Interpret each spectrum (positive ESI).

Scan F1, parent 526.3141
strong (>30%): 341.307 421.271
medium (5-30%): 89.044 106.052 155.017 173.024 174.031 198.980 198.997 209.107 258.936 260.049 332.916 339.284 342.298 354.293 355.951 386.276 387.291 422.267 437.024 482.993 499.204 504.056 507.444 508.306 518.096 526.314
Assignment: Ion formula C24H49NO9P+; adduct and structure open. Estimated probability 0.95. It comes off at 329 s.
Peak formulas, by exact mass: 174.031: C6H9NO3P+ | 198.980: C7H4O5P+ | 341.307: C21H41O3+ | 342.298: C20H40NO3+ | 421.271: C21H42O6P+ | 422.267: C20H41NO6P+ | 508.306: C24H47NO8P+ (H2O lost) | 526.314: precursor

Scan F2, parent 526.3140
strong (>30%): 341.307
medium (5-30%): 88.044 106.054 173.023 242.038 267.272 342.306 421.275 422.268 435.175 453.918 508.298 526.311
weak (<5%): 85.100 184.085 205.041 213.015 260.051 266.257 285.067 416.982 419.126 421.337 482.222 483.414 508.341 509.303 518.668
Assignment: Ion formula C24H49NO9P+; adduct and structure open. Estimated probability 1.00. It comes off at 334 s.
Peak formulas, by exact mass: 213.015: C5H10O7P+ | 341.307: C21H41O3+ | 421.275: C21H42O6P+ | 422.268: C20H41NO6P+ | 526.311: precursor

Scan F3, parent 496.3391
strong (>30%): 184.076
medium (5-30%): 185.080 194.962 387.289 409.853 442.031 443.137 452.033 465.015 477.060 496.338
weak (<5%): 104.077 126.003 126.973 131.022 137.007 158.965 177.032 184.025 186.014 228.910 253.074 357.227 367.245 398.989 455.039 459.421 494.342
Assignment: Ion formula C24H51NO7P+; adduct and structure open. Estimated probability 0.99. It comes off at 356 s.
Peak formulas, by exact mass: 184.076: C12H10NO+ | 496.338: precursor

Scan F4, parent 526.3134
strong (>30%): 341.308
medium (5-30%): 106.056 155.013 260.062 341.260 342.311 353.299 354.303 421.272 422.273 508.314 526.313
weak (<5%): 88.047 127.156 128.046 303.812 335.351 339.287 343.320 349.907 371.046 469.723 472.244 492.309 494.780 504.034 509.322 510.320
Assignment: Ion formula C24H49NO9P+; adduct and structure open. Estimated probability 0.98. It comes off at 349 s.
Peak formulas, by exact mass: 339.287: C21H39O3+ | 341.308: C21H41O3+ | 354.303: C21H40NO3+ | 421.272: C21H42O6P+ | 526.313: precursor

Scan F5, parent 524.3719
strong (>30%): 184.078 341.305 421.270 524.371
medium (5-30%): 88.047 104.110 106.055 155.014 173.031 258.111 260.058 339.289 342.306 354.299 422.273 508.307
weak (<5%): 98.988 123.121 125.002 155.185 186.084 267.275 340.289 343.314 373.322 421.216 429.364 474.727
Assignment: Ion formula C26H55NO7P+; adduct and structure open. Estimated probability 0.99. It comes off at 415 s.
Peak formulas, by exact mass: 339.289: C21H39O3+ | 341.305: C21H41O3+ | 354.299: C21H40NO3+ | 421.270: C21H42O6P+ | 524.371: precursor

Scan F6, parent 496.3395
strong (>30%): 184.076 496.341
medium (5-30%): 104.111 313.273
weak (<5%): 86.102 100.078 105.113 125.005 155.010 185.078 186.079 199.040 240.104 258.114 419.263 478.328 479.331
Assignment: Ion formula C24H51NO7P+; adduct and structure open. Estimated probability 0.99. It comes off at 366 s.
Peak formulas, by exact mass: 184.076: C12H10NO+ | 313.273: C19H37O3+ | 478.328: C24H49NO6P+ (H2O lost) | 496.341: precursor

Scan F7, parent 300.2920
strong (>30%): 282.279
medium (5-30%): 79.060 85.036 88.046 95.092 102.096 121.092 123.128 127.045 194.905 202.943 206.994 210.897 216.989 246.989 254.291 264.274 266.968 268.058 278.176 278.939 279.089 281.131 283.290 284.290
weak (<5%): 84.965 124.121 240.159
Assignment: Ion formula C18H38NO2+; adduct and structure open. Estimated probability 0.96. It comes off at 337 s.
Peak formulas, by exact mass: 282.279: C18H36NO+ (H2O lost)

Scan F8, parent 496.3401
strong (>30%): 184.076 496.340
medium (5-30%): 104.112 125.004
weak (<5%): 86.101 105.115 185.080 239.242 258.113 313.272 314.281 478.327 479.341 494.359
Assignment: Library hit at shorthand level: LPC 16:0 | C24H51NO7P | [M]+. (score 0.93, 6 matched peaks). It comes off at 367 s.
Peak formulas, by exact mass: 184.076: C12H10NO+ | 313.272: C19H37O3+ | 478.327: C24H49NO6P+ (H2O lost) | 496.340: precursor

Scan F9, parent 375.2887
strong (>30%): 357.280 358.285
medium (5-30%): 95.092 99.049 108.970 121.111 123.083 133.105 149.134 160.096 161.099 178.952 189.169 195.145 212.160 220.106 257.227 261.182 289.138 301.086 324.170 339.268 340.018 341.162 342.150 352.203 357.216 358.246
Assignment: Ion formula C24H39O3+; adduct and structure open. Estimated probability 0.99. It comes off at 311 s.
Peak formulas, by exact mass: 257.227: C19H29+ | 339.268: C24H35O+ (2 H2O lost) | 357.280: C24H37O2+ (H2O lost)

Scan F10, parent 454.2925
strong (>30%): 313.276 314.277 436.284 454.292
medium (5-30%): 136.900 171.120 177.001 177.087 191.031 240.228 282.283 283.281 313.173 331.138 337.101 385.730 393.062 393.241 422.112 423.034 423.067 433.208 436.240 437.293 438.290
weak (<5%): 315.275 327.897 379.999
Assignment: lysophosphatidylethanolamine; LPE 16:0; C21H44NO7P; [M+H]+. It comes off at 352 s.
Peak formulas, by exact mass: 191.031: C3H12O7P+ | 393.241: C19H38O6P+ (C2H7NO lost) | 436.284: C21H43NO6P+ (H2O lost) | 454.292: precursor

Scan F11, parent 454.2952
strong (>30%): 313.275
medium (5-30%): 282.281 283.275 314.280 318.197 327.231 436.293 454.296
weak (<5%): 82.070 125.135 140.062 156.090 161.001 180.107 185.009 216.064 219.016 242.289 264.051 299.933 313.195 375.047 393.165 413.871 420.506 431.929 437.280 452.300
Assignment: LPE 16:0, C21H44NO7P, [M+H]+; lysophosphatidylethanolamine by its class-specific fragments. It comes off at 351 s.
Peak formulas, by exact mass: 282.281: C18H36NO+ | 313.275: C19H37O3+ | 327.231: C15H36O5P+ | 454.296: precursor

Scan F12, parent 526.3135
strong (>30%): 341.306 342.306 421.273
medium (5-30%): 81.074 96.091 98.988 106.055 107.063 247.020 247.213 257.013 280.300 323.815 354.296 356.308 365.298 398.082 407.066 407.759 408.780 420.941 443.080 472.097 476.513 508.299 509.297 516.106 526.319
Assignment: Ion formula C24H49NO9P+; adduct and structure open. Estimated probability 0.98. It comes off at 316 s.
Peak formulas, by exact mass: 280.300: C19H38N+ | 341.306: C21H41O3+ | 421.273: C21H42O6P+ | 526.319: precursor

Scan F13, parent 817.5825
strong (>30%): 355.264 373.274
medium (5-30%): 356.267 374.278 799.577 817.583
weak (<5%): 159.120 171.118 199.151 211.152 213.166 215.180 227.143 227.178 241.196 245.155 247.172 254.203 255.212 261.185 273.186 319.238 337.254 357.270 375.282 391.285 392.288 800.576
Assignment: Ion formula C48H81O10+; adduct and structure open. Estimated probability 1.00. It comes off at 272 s.
Peak formulas, by exact mass: 245.155: C16H21O2+ | 337.254: C24H33O+ | 355.264: C24H35O2+ | 373.274: C24H37O3+ | 391.285: C24H39O4+ | 799.577: C48H79O9+ (H2O lost) | 817.583: precursor
Candidates for C24H40O5 [2M+H]+, with the chance of each: cholic acid, CC(CCC(=O)O)C1CCC2C3C(O)CC4CC(O)CCC4(C)C3CC(O)C12C 30% | not listed 70%

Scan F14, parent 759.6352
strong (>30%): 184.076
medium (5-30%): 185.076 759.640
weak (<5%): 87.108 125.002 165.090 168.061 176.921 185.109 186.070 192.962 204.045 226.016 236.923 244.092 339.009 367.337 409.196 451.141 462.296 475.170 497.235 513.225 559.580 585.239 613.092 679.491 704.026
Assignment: Ion C43H88N2O6P+, likely [M+H]+ of C43H87N2O6P; structure open. Likely class: Sphingolipids. Estimated probability 0.92. It comes off at 404 s.
Peak formulas, by exact mass: 184.076: C12H10NO+ | 759.640: precursor

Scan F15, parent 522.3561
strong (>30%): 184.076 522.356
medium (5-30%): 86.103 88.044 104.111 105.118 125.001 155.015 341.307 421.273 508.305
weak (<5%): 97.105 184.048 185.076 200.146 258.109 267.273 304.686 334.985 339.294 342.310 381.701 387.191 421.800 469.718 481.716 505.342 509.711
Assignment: Ion formula C26H53NO7P+; adduct and structure open. Estimated probability 1.00. It comes off at 378 s.
Peak formulas, by exact mass: 125.001: C2H6O4P+ | 184.076: C12H10NO+ | 341.307: C21H41O3+ | 421.273: C21H42O6P+ | 522.356: precursor

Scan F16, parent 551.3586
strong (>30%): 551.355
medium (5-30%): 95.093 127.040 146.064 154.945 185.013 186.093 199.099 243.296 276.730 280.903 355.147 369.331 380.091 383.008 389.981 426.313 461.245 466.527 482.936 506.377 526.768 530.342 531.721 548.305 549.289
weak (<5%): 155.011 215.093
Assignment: Not annotated. It comes off at 374 s.

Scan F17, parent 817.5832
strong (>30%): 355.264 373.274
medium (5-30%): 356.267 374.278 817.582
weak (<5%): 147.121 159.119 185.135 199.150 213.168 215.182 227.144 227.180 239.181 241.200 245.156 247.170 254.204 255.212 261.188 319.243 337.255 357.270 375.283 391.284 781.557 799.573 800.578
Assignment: Ion formula C48H81O10+; adduct and structure open. Likely class: Steroids and steroid derivatives. Estimated probability 1.00. It comes off at 272 s.
Peak formulas, by exact mass: 337.255: C24H33O+ | 355.264: C24H35O2+ | 373.274: C24H37O3+ | 391.284: C24H39O4+ | 799.573: C48H79O9+ (H2O lost) | 817.582: precursor
Candidates for C24H40O5 [2M+H]+, with the chance of each: cholic acid, CC(CCC(=O)O)C1CCC2C3C(O)CC4CC(O)CCC4(C)C3CC(O)C12C 30% | not listed 70%

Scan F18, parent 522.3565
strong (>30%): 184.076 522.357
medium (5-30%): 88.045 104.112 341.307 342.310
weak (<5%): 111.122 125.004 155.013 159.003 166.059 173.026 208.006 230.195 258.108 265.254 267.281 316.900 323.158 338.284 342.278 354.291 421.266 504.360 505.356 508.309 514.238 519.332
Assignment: Ion formula C26H53NO7P+; adduct and structure open. Estimated probability 0.96. It comes off at 377 s.
Peak formulas, by exact mass: 184.076: C12H10NO+ | 258.108: C8H21NO6P+ | 265.254: C18H33O+ | 341.307: C21H41O3+ | 342.278: C23H36NO+ | 522.357: precursor

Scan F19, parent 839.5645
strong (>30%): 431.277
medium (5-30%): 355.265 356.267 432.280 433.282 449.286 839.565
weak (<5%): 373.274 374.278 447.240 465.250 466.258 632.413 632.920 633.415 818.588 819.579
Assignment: Ion formula C48H80NaO10+; adduct and structure open. Estimated probability 1.00. It comes off at 273 s.
Peak formulas, by exact mass: 355.265: C24H35O2+ | 839.565: precursor

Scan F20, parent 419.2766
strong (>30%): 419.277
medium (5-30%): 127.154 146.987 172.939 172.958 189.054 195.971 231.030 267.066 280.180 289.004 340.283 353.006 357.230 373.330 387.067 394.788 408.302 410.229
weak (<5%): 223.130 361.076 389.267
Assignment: Unassigned. It comes off at 380 s.

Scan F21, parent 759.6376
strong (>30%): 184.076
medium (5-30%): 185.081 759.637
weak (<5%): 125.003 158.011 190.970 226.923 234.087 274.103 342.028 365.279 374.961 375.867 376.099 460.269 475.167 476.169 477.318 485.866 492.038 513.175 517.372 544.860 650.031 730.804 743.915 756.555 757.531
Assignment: Ion C43H88N2O6P+, likely [M+H]+ of C43H87N2O6P; structure open. Estimated probability 0.94. It comes off at 403 s.
Peak formulas, by exact mass: 184.076: C12H10NO+ | 759.637: precursor

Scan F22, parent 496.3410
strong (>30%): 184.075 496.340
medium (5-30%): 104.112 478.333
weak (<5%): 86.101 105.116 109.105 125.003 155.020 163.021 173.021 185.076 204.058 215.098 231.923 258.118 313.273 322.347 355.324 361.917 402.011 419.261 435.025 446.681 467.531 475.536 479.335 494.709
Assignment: Lipid LPC 16:0 (C24H51NO7P, [M]+), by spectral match. The spectrum gives chain length, not branching or attachment site. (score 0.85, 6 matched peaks). It comes off at 365 s.
Peak formulas, by exact mass: 184.075: C12H10NO+ | 313.273: C19H37O3+ | 496.340: precursor

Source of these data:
Organism: Homo sapiens
Mass spectrometer: impact
Preparation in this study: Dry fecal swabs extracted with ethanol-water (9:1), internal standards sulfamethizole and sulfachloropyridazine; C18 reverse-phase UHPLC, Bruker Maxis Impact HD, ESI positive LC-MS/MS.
Clinical group: healthy
Method: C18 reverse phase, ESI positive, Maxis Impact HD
Time: day 24
Extract: ethanol-water (9:1)
Material: feces
Dataset: Malawi Legume Study
